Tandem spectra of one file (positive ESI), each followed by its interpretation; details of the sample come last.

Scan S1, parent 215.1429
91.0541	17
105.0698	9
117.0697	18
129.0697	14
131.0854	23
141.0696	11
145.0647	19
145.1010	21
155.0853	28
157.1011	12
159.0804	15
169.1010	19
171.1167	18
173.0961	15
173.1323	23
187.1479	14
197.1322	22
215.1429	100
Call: Ion formula C15H19O+; adduct and structure open. Estimated probability 1.00. Retention time: 5.6 min.
Annotated peaks: m/z 91.0541 C7H7+ | m/z 105.0698 C8H9+ | m/z 117.0697 C9H9+ (C6H10O lost) | m/z 129.0697 C10H9+ (C5H10O lost) | m/z 131.0854 C10H11+ (C5H8O lost) | m/z 141.0696 C11H9+ (C4H10O lost) | m/z 145.0647 C10H9O+ (C5H10 lost) | m/z 145.1010 C11H13+ (C4H6O lost) | m/z 155.0853 C12H11+ (C3H8O lost) | m/z 157.1011 C12H13+ (C3H6O lost) | m/z 159.0804 C11H11O+ (C4H8 lost) | m/z 169.1010 C13H13+ (C2H6O lost) | m/z 171.1167 C13H15+ (C2H4O lost) | m/z 173.0961 C12H13O+ (C3H6 lost) | m/z 173.1323 C13H17+ (C2H2O lost) | m/z 187.1479 C14H19+ (CO lost) | m/z 197.1322 C15H17+ (H2O lost) | m/z 215.1429 precursor

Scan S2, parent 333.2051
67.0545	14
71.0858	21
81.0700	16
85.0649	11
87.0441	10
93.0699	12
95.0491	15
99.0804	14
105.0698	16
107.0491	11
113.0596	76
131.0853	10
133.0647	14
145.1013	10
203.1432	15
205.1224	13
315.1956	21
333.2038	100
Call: Best ion formula, uncertain: C20H29O4+. Estimated probability 0.84. Retention time: 5.6 min.
Annotated peaks: m/z 67.0545 C5H7+ | m/z 71.0858 C5H11+ | m/z 81.0700 C6H9+ | m/z 85.0649 C5H9O+ | m/z 87.0441 C4H7O2+ | m/z 93.0699 C7H9+ | m/z 95.0491 C6H7O+ | m/z 99.0804 C6H11O+ | m/z 105.0698 C8H9+ | m/z 107.0491 C7H7O+ | m/z 113.0596 C6H9O2+ | m/z 131.0853 C10H11+ | m/z 133.0647 C9H9O+ | m/z 145.1013 C11H13+ | m/z 203.1432 C14H19O+ | m/z 205.1224 C13H17O2+ | m/z 315.1956 C20H27O3+ (H2O lost) | m/z 333.2038 precursor

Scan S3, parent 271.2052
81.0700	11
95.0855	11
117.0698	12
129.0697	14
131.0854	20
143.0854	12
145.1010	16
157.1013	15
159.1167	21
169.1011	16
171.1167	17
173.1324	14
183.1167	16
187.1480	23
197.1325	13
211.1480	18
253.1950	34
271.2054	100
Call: Ion formula C19H27O+; adduct and structure open. Class: Steroids and steroid derivatives. Estimated probability 1.00. Retention time: 5.6 min.
Annotated peaks: m/z 81.0700 C6H9+ | m/z 95.0855 C7H11+ | m/z 117.0698 C9H9+ | m/z 129.0697 C10H9+ | m/z 131.0854 C10H11+ | m/z 143.0854 C11H11+ | m/z 145.1010 C11H13+ | m/z 157.1013 C12H13+ | m/z 159.1167 C12H15+ | m/z 169.1011 C13H13+ | m/z 171.1167 C13H15+ | m/z 173.1324 C13H17+ (C6H10O lost) | m/z 183.1167 C14H15+ (C5H12O lost) | m/z 187.1480 C14H19+ (C5H8O lost) | m/z 197.1325 C15H17+ (C4H10O lost) | m/z 211.1480 C16H19+ (C3H8O lost) | m/z 253.1950 C19H25+ (H2O lost) | m/z 271.2054 precursor

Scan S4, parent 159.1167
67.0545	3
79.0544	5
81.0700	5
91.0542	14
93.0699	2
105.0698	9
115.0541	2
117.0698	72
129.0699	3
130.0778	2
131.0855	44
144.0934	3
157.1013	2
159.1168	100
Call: Ion formula C12H15+; adduct and structure open. Estimated probability 1.00. Retention time: 5.6 min.
Annotated peaks: m/z 67.0545 C5H7+ (C7H8 lost) | m/z 79.0544 C6H7+ (C6H8 lost) | m/z 81.0700 C6H9+ (C6H6 lost) | m/z 91.0542 C7H7+ (C5H8 lost) | m/z 105.0698 C8H9+ (C4H6 lost) | m/z 117.0698 C9H9+ (C3H6 lost) | m/z 131.0855 C10H11+ (C2H4 lost) | m/z 159.1168 precursor

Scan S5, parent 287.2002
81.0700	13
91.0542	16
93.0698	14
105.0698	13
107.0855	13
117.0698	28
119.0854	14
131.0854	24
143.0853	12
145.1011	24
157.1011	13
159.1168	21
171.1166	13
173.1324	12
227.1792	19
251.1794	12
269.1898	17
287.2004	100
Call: Ion formula C19H27O2+; adduct and structure open. Estimated probability 0.99. Retention time: 5.6 min.
Annotated peaks: m/z 81.0700 C6H9+ | m/z 91.0542 C7H7+ | m/z 93.0698 C7H9+ | m/z 105.0698 C8H9+ | m/z 107.0855 C8H11+ | m/z 117.0698 C9H9+ | m/z 119.0854 C9H11+ | m/z 131.0854 C10H11+ | m/z 143.0853 C11H11+ | m/z 145.1011 C11H13+ | m/z 157.1011 C12H13+ | m/z 159.1168 C12H15+ | m/z 171.1166 C13H15+ | m/z 173.1324 C13H17+ | m/z 227.1792 C17H23+ (C2H4O2 lost) | m/z 251.1794 C19H23+ (2 H2O lost) | m/z 269.1898 C19H25O+ (H2O lost) | m/z 287.2004 precursor

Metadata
Source given for the study: environmental samples
Instrument: Q Exactive
Study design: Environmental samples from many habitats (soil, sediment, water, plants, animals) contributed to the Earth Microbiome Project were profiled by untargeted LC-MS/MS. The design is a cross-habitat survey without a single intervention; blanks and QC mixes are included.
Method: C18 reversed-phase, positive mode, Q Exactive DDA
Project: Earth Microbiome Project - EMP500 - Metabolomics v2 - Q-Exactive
